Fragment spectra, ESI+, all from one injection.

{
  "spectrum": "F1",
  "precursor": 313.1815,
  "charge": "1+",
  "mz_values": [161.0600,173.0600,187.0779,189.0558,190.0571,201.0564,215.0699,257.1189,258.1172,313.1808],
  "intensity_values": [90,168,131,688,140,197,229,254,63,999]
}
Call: Ion C20H25O3+, likely [M+H]+ of C20H24O3; structure open. Confidence 0.92. It comes off at 8.5 min.
Peaks: 161.0600 C10H9O2+; 173.0600 C11H9O2+; 187.0779 C12H11O2+; 189.0558 C11H9O3+; 201.0564 C12H9O3+; 215.0699 C13H11O3+ (C7H14 lost); 257.1189 C16H17O3+ (C4H8 lost); 313.1808 C20H25O3+ (precursor)

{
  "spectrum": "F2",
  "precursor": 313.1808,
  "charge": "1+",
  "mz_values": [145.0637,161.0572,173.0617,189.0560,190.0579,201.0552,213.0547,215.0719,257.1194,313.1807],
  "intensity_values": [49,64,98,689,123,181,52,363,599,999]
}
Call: Ion C20H25O3+, likely [M+H]+ of C20H24O3; structure open. Confidence 0.95. It comes off at 8.5 min.
Peaks: 173.0617 C11H9O2+; 189.0560 C11H9O3+; 201.0552 C12H9O3+; 213.0547 C13H9O3+; 215.0719 C13H11O3+ (C7H14 lost); 257.1194 C16H17O3+ (C4H8 lost); 313.1807 C20H25O3+ (precursor)

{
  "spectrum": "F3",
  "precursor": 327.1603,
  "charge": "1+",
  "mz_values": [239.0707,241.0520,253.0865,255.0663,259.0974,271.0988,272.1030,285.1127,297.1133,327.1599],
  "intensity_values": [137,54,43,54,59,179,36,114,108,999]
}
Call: Ion C20H23O4+, likely [M+H]+ of C20H22O4; structure open. Confidence 0.96. It comes off at 8.5 min.
Structure candidates for C20H22O4 [M+H]+, most likely first: Dentatin, C=CC(C)(C)c1c2c(c(OC)c3ccc(=O)oc13)C=CC(C)(C)O2 (15%); C=CC(C)(C)c1c(OC)c2c(c3ccc(=O)oc13)OC(C)(C)C=C2 (15%); none of these (70%)
Peaks: 239.0707 C15H11O3+ (C5H12O lost); 241.0520 C14H9O4+ (C6H14 lost); 253.0865 C16H13O3+ (C4H10O lost); 255.0663 C15H11O4+ (C5H12 lost); 259.0974 C15H15O4+ (C5H8 lost); 271.0988 C16H15O4+ (C4H8 lost); 285.1127 C17H17O4+ (C3H6 lost); 297.1133 C18H17O4+ (C2H6 lost); 327.1599 C20H23O4+ (precursor)

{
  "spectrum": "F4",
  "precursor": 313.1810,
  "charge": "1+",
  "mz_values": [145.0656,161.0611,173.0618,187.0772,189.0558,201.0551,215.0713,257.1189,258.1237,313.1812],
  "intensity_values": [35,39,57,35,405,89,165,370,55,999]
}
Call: Ion C20H25O3+, likely [M+H]+ of C20H24O3; structure open. Confidence 0.96. It comes off at 8.5 min.
Peaks: 145.0656 C10H9O+; 161.0611 C10H9O2+; 173.0618 C11H9O2+; 187.0772 C12H11O2+; 189.0558 C11H9O3+; 201.0551 C12H9O3+; 215.0713 C13H11O3+ (C7H14 lost); 257.1189 C16H17O3+ (C4H8 lost); 313.1812 C20H25O3+ (precursor)

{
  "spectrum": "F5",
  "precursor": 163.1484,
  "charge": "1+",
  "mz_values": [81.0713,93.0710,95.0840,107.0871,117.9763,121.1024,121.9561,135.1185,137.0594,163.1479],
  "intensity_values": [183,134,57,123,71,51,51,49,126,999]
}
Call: Composition C12H19+; not identified further. Confidence 0.96. It comes off at 8.5 min.
Peaks: 81.0713 C6H9+ (C6H10 lost); 93.0710 C7H9+ (C5H10 lost); 107.0871 C8H11+ (C4H8 lost); 121.1024 C9H13+ (C3H6 lost); 135.1185 C10H15+ (C2H4 lost); 163.1479 C12H19+ (precursor)

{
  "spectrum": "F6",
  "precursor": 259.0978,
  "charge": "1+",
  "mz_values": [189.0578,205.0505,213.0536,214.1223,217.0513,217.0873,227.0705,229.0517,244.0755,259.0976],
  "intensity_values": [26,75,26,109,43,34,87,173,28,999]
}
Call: Ion C15H15O4+, likely [M+H]+ of C15H14O4; structure open. Confidence 0.92. It comes off at 8.6 min.
Peaks: 205.0505 C11H9O4+ (C4H6 lost); 213.0536 C13H9O3+ (C2H6O lost); 217.0513 C12H9O4+ (C3H6 lost); 217.0873 C13H13O3+ (C2H2O lost); 227.0705 C14H11O3+ (CH4O lost); 229.0517 C13H9O4+ (C2H6 lost); 259.0976 C15H15O4+ (precursor)

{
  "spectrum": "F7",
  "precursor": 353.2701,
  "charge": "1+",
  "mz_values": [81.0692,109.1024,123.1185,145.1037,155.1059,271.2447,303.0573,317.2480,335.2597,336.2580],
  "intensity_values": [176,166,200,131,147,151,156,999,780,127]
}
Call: Tentative composition C21H37O4+. Confidence 0.58. It comes off at 8.6 min.
Peaks: 81.0692 C6H9+; 109.1024 C8H13+; 123.1185 C9H15+; 155.1059 C9H15O2+; 271.2447 C20H31+ (CH6O4 lost); 317.2480 C21H33O2+ (2 H2O lost); 335.2597 C21H35O3+ (H2O lost)

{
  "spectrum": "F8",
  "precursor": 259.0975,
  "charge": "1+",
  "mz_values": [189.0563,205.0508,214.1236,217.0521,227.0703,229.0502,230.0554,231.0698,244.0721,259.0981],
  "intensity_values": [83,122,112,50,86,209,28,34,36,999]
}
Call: Ion C15H15O4+, likely [M+H]+ of C15H14O4; structure open. Confidence 0.93. It comes off at 8.6 min.
Peaks: 189.0563 C11H9O3+ (C4H6O lost); 205.0508 C11H9O4+ (C4H6 lost); 217.0521 C12H9O4+ (C3H6 lost); 227.0703 C14H11O3+ (CH4O lost); 229.0502 C13H9O4+ (C2H6 lost); 259.0981 C15H15O4+ (precursor)

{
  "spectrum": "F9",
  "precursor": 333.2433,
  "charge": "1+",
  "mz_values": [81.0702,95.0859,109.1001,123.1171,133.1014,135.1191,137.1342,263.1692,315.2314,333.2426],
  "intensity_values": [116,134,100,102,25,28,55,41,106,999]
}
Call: Composition C21H33O3+; not identified further. Confidence 1.00. It comes off at 9.1 min.
Peaks: 81.0702 C6H9+; 95.0859 C7H11+; 123.1171 C9H15+; 133.1014 C10H13+; 137.1342 C10H17+; 315.2314 C21H31O2+ (H2O lost); 333.2426 C21H33O3+ (precursor)

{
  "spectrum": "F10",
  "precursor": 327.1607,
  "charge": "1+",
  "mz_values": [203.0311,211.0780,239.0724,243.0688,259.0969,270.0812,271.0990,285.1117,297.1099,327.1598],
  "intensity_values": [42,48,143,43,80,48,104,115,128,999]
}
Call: Ion C20H23O4+, likely [M+H]+ of C20H22O4; structure open. Confidence 0.94. It comes off at 9.1 min.
Structure candidates for C20H22O4 [M+H]+, most likely first: Dentatin, C=CC(C)(C)c1c2c(c(OC)c3ccc(=O)oc13)C=CC(C)(C)O2 (15%); C=CC(C)(C)c1c(OC)c2c(c3ccc(=O)oc13)OC(C)(C)C=C2 (15%); none of these (70%)
Peaks: 211.0780 C14H11O2+; 239.0724 C15H11O3+ (C5H12O lost); 259.0969 C15H15O4+ (C5H8 lost); 271.0990 C16H15O4+ (C4H8 lost); 285.1117 C17H17O4+ (C3H6 lost); 327.1598 C20H23O4+ (precursor)

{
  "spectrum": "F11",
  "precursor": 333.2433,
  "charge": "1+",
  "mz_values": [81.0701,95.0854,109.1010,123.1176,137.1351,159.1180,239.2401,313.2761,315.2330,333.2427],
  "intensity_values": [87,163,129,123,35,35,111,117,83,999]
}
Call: Composition C21H33O3+; not identified further. Confidence 0.99. It comes off at 9.2 min.
Peaks: 81.0701 C6H9+; 95.0854 C7H11+; 109.1010 C8H13+; 123.1176 C9H15+; 159.1180 C12H15+; 315.2330 C21H31O2+ (H2O lost); 333.2427 C21H33O3+ (precursor)

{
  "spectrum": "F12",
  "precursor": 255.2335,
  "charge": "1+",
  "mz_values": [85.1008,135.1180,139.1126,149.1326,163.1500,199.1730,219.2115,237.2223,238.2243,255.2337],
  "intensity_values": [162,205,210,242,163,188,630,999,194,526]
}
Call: Composition C16H31O2+; not identified further. Confidence 0.99. It comes off at 9.2 min.
Peaks: 85.1008 C6H13+; 135.1180 C10H15+; 139.1126 C9H15O+; 219.2115 C16H27+ (2 H2O lost); 237.2223 C16H29O+ (H2O lost); 255.2337 C16H31O2+ (precursor)

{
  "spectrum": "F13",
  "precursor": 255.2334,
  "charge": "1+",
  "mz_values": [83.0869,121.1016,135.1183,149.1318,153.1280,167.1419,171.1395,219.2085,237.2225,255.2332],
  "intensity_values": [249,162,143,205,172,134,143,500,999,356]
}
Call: Composition C16H31O2+; not identified further. Confidence 0.98. It comes off at 9.2 min.
Peaks: 83.0869 C6H11+; 121.1016 C9H13+; 135.1183 C10H15+; 153.1280 C10H17O+; 171.1395 C10H19O2+ (C6H12 lost); 237.2225 C16H29O+ (H2O lost); 255.2332 C16H31O2+ (precursor)

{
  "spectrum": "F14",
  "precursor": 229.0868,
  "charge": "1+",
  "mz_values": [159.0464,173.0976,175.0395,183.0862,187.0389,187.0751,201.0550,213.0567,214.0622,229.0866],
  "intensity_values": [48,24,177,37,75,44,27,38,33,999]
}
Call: Composition C14H13O3+; not identified further. Likely class: Coumarins and derivatives. Confidence 1.00. It comes off at 9.3 min.
Peaks: 173.0976 C12H13O+ (C2O2 lost); 175.0395 C10H7O3+ (C4H6 lost); 187.0389 C11H7O3+ (C3H6 lost); 187.0751 C12H11O2+ (C2H2O lost); 201.0550 C12H9O3+ (C2H4 lost); 213.0567 C13H9O3+ (CH4 lost); 229.0866 C14H13O3+ (precursor)

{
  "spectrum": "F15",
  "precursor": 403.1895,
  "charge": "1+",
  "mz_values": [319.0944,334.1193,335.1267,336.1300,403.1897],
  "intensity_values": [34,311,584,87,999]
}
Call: Ion C24H28NaO4+, likely [M+Na]+ of C24H28O4; structure open. Confidence 0.98. It comes off at 9.3 min.
Structure candidates for C24H28O4 [M+Na]+, most likely first: Ponfolin, C=CC(C)(C)Oc1c2c(c(C(C)(C)C=C)c3oc(=O)ccc13)OC(C)(C)C=C2 (26%); Clausarin, C=CC(C)(C)c1cc2c(O)c3c(c(C(C)(C)C=C)c2oc1=O)OC(C)(C)C=C3 (4%); none of these (70%)
Peaks: 319.0944 C18H16NaO4+ (C6H12 lost); 335.1267 C19H20NaO4+ (C5H8 lost); 403.1897 C24H28NaO4+ (precursor)

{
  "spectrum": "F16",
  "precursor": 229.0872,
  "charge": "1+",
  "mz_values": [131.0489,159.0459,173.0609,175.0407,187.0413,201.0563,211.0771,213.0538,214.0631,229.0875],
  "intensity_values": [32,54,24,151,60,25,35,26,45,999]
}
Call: Ion C14H13O3+, likely [M+H]+ of C14H12O3; structure open. Confidence 0.95. It comes off at 9.3 min.
Structure candidates for C14H12O3 [M+H]+, most likely first: Seselin, CC1(C)C=Cc2c(ccc3ccc(=O)oc23)O1 (19%); Xanthyletin, CC1(C)C=Cc2cc3ccc(=O)oc3cc2O1 (11%); none of these (70%)
Peaks: 131.0489 C9H7O+ (C5H6O2 lost); 159.0459 C10H7O2+ (C4H6O lost); 173.0609 C11H9O2+ (C3H4O lost); 175.0407 C10H7O3+ (C4H6 lost); 187.0413 C11H7O3+ (C3H6 lost); 201.0563 C12H9O3+ (C2H4 lost); 211.0771 C14H11O2+ (H2O lost); 213.0538 C13H9O3+ (CH4 lost); 229.0875 C14H13O3+ (precursor)

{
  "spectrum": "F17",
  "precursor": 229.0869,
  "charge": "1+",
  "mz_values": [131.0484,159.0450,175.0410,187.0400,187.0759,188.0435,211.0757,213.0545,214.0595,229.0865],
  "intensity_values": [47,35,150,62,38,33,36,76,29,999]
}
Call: Ion C14H13O3+, likely [M+H]+ of C14H12O3; structure open. Confidence 0.96. It comes off at 9.3 min.
Structure candidates for C14H12O3 [M+H]+, most likely first: Seselin, CC1(C)C=Cc2c(ccc3ccc(=O)oc23)O1 (19%); Xanthyletin, CC1(C)C=Cc2cc3ccc(=O)oc3cc2O1 (11%); none of these (70%)
Peaks: 131.0484 C9H7O+ (C5H6O2 lost); 159.0450 C10H7O2+ (C4H6O lost); 175.0410 C10H7O3+ (C4H6 lost); 187.0400 C11H7O3+ (C3H6 lost); 187.0759 C12H11O2+ (C2H2O lost); 211.0757 C14H11O2+ (H2O lost); 213.0545 C13H9O3+ (CH4 lost); 229.0865 C14H13O3+ (precursor)

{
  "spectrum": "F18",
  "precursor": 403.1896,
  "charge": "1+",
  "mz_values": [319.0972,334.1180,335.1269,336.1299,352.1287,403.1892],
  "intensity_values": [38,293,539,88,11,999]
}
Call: Ion C24H28NaO4+, likely [M+Na]+ of C24H28O4; structure open. Confidence 0.98. It comes off at 9.4 min.
Structure candidates for C24H28O4 [M+Na]+, most likely first: Ponfolin, C=CC(C)(C)Oc1c2c(c(C(C)(C)C=C)c3oc(=O)ccc13)OC(C)(C)C=C2 (26%); Clausarin, C=CC(C)(C)c1cc2c(O)c3c(c(C(C)(C)C=C)c2oc1=O)OC(C)(C)C=C3 (4%); none of these (70%)
Peaks: 319.0972 C18H16NaO4+ (C6H12 lost); 335.1269 C19H20NaO4+ (C5H8 lost); 403.1892 C24H28NaO4+ (precursor)

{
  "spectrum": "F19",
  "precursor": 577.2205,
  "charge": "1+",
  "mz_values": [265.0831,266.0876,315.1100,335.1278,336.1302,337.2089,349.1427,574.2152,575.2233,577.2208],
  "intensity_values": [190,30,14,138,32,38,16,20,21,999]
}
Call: Ion C34H34NaO7+, likely [M+Na]+ of C34H34O7; structure open. Likely class: Coumarins and derivatives. Confidence 0.93. It comes off at 9.6 min.
Structure candidates for C34H34O7 [M+Na]+, most likely first: C=CC(C)(C)c1c2c3c(c4ccc(=O)oc14)OC(C)(C=Cc1c(OC)ccc4ccc(=O)oc14)CC3CC(C)(C)O2 (12%); C=CC(C)(C)c1c2c3c(c4ccc(=O)oc14)OC(C)(C=Cc1cc4ccc(=O)oc4cc1OC)CC3CC(C)(C)O2 (in silico) (7%); none of these (81%)
Peaks: 265.0831 C15H14NaO3+; 577.2208 C34H34NaO7+ (precursor)

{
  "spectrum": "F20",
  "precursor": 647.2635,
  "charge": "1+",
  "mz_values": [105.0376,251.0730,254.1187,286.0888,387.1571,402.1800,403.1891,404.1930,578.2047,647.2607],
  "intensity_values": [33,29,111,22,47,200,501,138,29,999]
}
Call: Ion C38H40NaO8+, likely [M+Na]+ of C38H40O8; structure open. Confidence 0.94. It comes off at 9.6 min.
Structure candidates for C38H40O8 [M+Na]+, most likely first: C=CC(C)(C)c1cc2c(OC3c4c(ccc5ccc(=O)oc45)OC(C)(C)C3O)c3c(c(C(C)(C)C=C)c2oc1=O)OC(C)(C)C=C3 (30%); none of these (70%)

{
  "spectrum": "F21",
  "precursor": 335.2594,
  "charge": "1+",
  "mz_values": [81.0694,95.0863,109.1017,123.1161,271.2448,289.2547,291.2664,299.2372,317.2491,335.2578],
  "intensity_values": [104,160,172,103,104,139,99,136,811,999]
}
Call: Composition C21H35O3+; not identified further. Confidence 0.99. It comes off at 9.7 min.
Peaks: 81.0694 C6H9+; 95.0863 C7H11+; 109.1017 C8H13+; 123.1161 C9H15+; 271.2448 C20H31+ (CH2O2 + H2O lost); 289.2547 C20H33O+ (CH2O2 lost); 299.2372 C21H31O+ (2 H2O lost); 317.2491 C21H33O2+ (H2O lost); 335.2578 C21H35O3+ (precursor)

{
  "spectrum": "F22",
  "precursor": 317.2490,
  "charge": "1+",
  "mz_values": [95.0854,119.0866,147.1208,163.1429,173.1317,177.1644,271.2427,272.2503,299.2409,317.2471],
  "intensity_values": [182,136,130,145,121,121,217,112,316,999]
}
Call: Composition C21H33O2+; not identified further. Confidence 0.98. It comes off at 9.7 min.
Peaks: 95.0854 C7H11+; 119.0866 C9H11+; 173.1317 C13H17+; 177.1644 C13H21+; 271.2427 C20H31+ (CH2O2 lost); 299.2409 C21H31O+ (H2O lost); 317.2471 C21H33O2+ (precursor)

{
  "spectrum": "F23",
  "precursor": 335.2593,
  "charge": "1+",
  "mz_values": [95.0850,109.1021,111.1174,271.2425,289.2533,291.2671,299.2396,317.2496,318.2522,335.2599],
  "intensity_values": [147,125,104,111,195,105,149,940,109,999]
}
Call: Composition C21H35O3+; not identified further. Confidence 0.99. It comes off at 9.7 min.
Peaks: 95.0850 C7H11+; 109.1021 C8H13+; 111.1174 C8H15+; 271.2425 C20H31+ (CH2O2 + H2O lost); 289.2533 C20H33O+ (CH2O2 lost); 291.2671 C20H35O+ (CO2 lost); 299.2396 C21H31O+ (2 H2O lost); 317.2496 C21H33O2+ (H2O lost); 335.2599 C21H35O3+ (precursor)

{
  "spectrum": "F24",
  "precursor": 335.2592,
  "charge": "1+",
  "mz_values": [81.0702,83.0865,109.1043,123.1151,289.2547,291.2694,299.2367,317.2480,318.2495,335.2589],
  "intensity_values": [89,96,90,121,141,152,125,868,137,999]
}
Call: Composition C21H35O3+; not identified further. Confidence 0.99. It comes off at 9.7 min.
Peaks: 81.0702 C6H9+; 83.0865 C6H11+; 289.2547 C20H33O+ (CH2O2 lost); 291.2694 C20H35O+ (CO2 lost); 299.2367 C21H31O+ (2 H2O lost); 317.2480 C21H33O2+ (H2O lost); 335.2589 C21H35O3+ (precursor)

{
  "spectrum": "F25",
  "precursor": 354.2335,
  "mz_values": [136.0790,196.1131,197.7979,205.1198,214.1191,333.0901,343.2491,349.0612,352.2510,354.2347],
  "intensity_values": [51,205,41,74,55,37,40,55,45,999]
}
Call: Not annotated. It comes off at 9.7 min.

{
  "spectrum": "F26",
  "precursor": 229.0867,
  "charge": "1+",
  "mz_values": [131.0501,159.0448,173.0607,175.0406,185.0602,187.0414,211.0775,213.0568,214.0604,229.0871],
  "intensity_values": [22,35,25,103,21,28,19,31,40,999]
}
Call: Ion C14H13O3+, likely [M+H]+ of C14H12O3; structure open. Confidence 0.96. It comes off at 9.9 min.
Structure candidates for C14H12O3 [M+H]+, most likely first: Seselin, CC1(C)C=Cc2c(ccc3ccc(=O)oc23)O1 (19%); Xanthyletin, CC1(C)C=Cc2cc3ccc(=O)oc3cc2O1 (11%); none of these (70%)
Peaks: 131.0501 C9H7O+ (C5H6O2 lost); 159.0448 C10H7O2+ (C4H6O lost); 173.0607 C11H9O2+ (C3H4O lost); 175.0406 C10H7O3+ (C4H6 lost); 185.0602 C12H9O2+ (C2H4O lost); 187.0414 C11H7O3+ (C3H6 lost); 211.0775 C14H11O2+ (H2O lost); 213.0568 C13H9O3+ (CH4 lost); 229.0871 C14H13O3+ (precursor)

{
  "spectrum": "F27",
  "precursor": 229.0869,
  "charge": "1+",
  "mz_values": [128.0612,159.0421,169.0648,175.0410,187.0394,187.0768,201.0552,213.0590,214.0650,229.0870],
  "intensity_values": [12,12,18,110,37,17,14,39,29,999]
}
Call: Ion C14H13O3+, likely [M+H]+ of C14H12O3; structure open. Confidence 0.95. It comes off at 9.9 min.
Structure candidates for C14H12O3 [M+H]+, most likely first: Seselin, CC1(C)C=Cc2c(ccc3ccc(=O)oc23)O1 (19%); Xanthyletin, CC1(C)C=Cc2cc3ccc(=O)oc3cc2O1 (11%); none of these (70%)
Peaks: 169.0648 C12H9O+ (C2H4O2 lost); 175.0410 C10H7O3+ (C4H6 lost); 187.0394 C11H7O3+ (C3H6 lost); 187.0768 C12H11O2+ (C2H2O lost); 201.0552 C12H9O3+ (C2H4 lost); 229.0870 C14H13O3+ (precursor)

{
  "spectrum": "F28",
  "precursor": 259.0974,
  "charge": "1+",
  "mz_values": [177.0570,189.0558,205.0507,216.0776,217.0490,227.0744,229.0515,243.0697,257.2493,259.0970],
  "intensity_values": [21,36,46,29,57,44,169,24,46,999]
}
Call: Composition C15H15O4+; not identified further. Confidence 1.00. It comes off at 10.1 min.
Peaks: 177.0570 C10H9O3+ (C5H6O lost); 189.0558 C11H9O3+ (C4H6O lost); 205.0507 C11H9O4+ (C4H6 lost); 217.0490 C12H9O4+ (C3H6 lost); 229.0515 C13H9O4+ (C2H6 lost); 259.0970 C15H15O4+ (precursor)

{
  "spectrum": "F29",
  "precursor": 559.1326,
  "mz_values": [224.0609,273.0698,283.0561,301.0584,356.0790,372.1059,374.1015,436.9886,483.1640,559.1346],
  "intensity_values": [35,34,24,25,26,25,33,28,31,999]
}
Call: Not annotated. It comes off at 10.2 min.

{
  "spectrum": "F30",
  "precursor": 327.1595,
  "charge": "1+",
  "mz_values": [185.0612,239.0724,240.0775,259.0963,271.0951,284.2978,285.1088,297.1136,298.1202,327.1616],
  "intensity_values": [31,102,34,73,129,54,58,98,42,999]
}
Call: Ion C20H23O4+, likely [M+H]+ of C20H22O4; structure open. Confidence 0.93. It comes off at 10.2 min.
Structure candidates for C20H22O4 [M+H]+, most likely first: Dentatin, C=CC(C)(C)c1c2c(c(OC)c3ccc(=O)oc13)C=CC(C)(C)O2 (14%); C=CC(C)(C)c1c(OC)c2c(c3ccc(=O)oc13)OC(C)(C)C=C2 (14%); none of these (72%)
Peaks: 185.0612 C12H9O2+; 239.0724 C15H11O3+ (C5H12O lost); 259.0963 C15H15O4+ (C5H8 lost); 271.0951 C16H15O4+ (C4H8 lost); 297.1136 C18H17O4+ (C2H6 lost); 327.1616 C20H23O4+ (precursor)

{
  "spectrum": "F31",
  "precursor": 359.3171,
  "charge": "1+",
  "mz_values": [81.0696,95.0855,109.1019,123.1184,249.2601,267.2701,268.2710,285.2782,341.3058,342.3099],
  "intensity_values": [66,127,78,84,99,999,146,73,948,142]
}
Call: Composition C21H43O4+; not identified further. Likely class: Glycerolipids. Confidence 1.00. It comes off at 10.4 min.
Peaks: 81.0696 C6H9+; 95.0855 C7H11+; 109.1019 C8H13+; 123.1184 C9H15+; 249.2601 C18H33+; 267.2701 C18H35O+ (C3H8O3 lost); 285.2782 C18H37O2+ (C3H6O2 lost); 341.3058 C21H41O3+ (H2O lost)

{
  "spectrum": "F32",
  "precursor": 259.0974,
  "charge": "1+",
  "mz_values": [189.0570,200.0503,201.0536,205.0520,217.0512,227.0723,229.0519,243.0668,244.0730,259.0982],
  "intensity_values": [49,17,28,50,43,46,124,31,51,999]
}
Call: Composition C15H15O4+; not identified further. Confidence 0.98. It comes off at 10.9 min.
Structure candidates for C15H14O4 [M+H]+, most likely first: 5-Methoxyseselin, COc1cc2c(c3oc(=O)ccc13)C=CC(C)(C)O2 (7%); Alloxanthoxyletin, COc1cc2oc(=O)ccc2c2c1C=CC(C)(C)O2 (5%); none of these (88%)
Peaks: 189.0570 C11H9O3+ (C4H6O lost); 201.0536 C12H9O3+ (C3H6O lost); 205.0520 C11H9O4+ (C4H6 lost); 217.0512 C12H9O4+ (C3H6 lost); 227.0723 C14H11O3+ (CH4O lost); 229.0519 C13H9O4+ (C2H6 lost); 243.0668 C14H11O4+ (CH4 lost); 259.0982 C15H15O4+ (precursor)

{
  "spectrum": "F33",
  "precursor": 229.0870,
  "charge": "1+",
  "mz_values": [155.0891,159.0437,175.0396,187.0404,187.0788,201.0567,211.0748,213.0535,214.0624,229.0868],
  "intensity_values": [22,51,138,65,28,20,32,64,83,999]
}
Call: Ion C14H13O3+, likely [M+H]+ of C14H12O3; structure open. Confidence 0.95. It comes off at 10.9 min.
Structure candidates for C14H12O3 [M+H]+, most likely first: Seselin, CC1(C)C=Cc2c(ccc3ccc(=O)oc23)O1 (19%); Xanthyletin, CC1(C)C=Cc2cc3ccc(=O)oc3cc2O1 (11%); none of these (70%)
Peaks: 159.0437 C10H7O2+ (C4H6O lost); 175.0396 C10H7O3+ (C4H6 lost); 187.0404 C11H7O3+ (C3H6 lost); 201.0567 C12H9O3+ (C2H4 lost); 211.0748 C14H11O2+ (H2O lost); 229.0868 C14H13O3+ (precursor)

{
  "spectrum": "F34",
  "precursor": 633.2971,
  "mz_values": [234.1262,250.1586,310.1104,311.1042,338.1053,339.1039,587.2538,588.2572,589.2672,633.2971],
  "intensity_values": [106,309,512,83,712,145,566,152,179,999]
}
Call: Not annotated. It comes off at 11.1 min.

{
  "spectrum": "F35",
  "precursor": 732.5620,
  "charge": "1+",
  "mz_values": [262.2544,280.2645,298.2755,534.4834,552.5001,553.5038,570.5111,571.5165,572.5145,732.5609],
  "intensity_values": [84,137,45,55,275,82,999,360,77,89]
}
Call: Ion C40H78NO10+, likely [M+H]+ of C40H77NO10; structure open. Likely class: Sphingolipids. Confidence 0.99. It comes off at 11.2 min.
Peaks: 262.2544 C18H32N+; 280.2645 C18H34NO+; 298.2755 C18H36NO2+; 552.5001 C34H66NO4+; 570.5111 C34H68NO5+; 732.5609 C40H78NO10+ (precursor)

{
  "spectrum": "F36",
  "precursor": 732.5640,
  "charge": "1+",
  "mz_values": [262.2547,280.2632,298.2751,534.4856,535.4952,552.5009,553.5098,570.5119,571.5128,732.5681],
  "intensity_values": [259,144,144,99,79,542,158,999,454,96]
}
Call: Ion C40H78NO10+, likely [M+H]+ of C40H77NO10; structure open. Likely class: Sphingolipids. Confidence 0.97. It comes off at 11.2 min.
Peaks: 262.2547 C18H32N+; 280.2632 C18H34NO+; 298.2751 C18H36NO2+; 534.4856 C34H64NO3+; 552.5009 C34H66NO4+; 570.5119 C34H68NO5+; 732.5681 C40H78NO10+ (precursor)

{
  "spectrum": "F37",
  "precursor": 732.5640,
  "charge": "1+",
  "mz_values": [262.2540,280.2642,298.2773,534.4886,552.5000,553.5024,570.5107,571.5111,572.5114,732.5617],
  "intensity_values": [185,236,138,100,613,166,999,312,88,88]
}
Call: Ion C40H78NO10+, likely [M+H]+ of C40H77NO10; structure open. Likely class: Sphingolipids. Confidence 0.97. It comes off at 11.2 min.
Peaks: 262.2540 C18H32N+; 280.2642 C18H34NO+; 298.2773 C18H36NO2+; 534.4886 C34H64NO3+; 552.5000 C34H66NO4+; 570.5107 C34H68NO5+; 732.5617 C40H78NO10+ (precursor)

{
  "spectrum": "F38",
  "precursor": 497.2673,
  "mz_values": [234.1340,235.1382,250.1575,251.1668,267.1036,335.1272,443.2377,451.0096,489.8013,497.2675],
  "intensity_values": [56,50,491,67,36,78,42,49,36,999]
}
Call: Unassigned. It comes off at 11.3 min.

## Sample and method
Sample origin: Citrus sinensis
Acquired on: maXis 4G
Preparation in this study: Plant tissue extracted with ethanol; LC-MS on a Bruker maXis 4G QTOF, samples run in plates.
Sample metadata: strain: Hamlin; hlb disease rating: 1; health: Survivor; material: Roots; genotype: rootstock: Swingle
Data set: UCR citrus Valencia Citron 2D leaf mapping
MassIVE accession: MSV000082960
